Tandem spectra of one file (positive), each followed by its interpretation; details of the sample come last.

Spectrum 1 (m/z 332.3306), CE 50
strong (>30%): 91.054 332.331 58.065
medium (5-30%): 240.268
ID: [M]+ of C23H42N: Benzyl-dimethyl-tetradecylammonium, CCCCCCCCCCCCCC[N+](C)(C)Cc1ccccc1, or an isomer much like it. Eluted at 210 s.
Peak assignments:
58.065 C3H8N+
91.054 C7H7+
240.268 C16H34N+ loss of C7H8
332.331 precursor
Candidates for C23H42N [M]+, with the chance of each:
Benzyl-dimethyl-tetradecylammonium, CCCCCCCCCCCCCC[N+](C)(C)Cc1ccccc1 (97%)
something else (3%)

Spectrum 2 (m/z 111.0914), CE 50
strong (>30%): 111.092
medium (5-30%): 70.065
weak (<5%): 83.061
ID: The ion is C6H11N2+. Eluted at 210 s.
Peak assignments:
70.065 C4H8N+ loss of C2H3N
83.061 C4H7N2+ loss of C2H4
111.092 precursor

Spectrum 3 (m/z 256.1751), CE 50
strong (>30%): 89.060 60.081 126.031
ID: The ion is C10H26NO6+. Another ion of the same compound would help confirm this. Eluted at 211 s.
Peak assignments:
89.060 C4H9O2+ loss of C6H17NO4

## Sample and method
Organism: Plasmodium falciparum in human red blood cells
Instrument: Thermo Orbitrap Exploris 240
Sample metadata: health: infected; time: 8 h; strain: PfD7-GFP; material: red blood cells; treatment: vehicle (DMSO); chromatography: HILIC; Atlantis Premier BEH Z-HILIC (100 x 2.1mm, 1.7um)
Data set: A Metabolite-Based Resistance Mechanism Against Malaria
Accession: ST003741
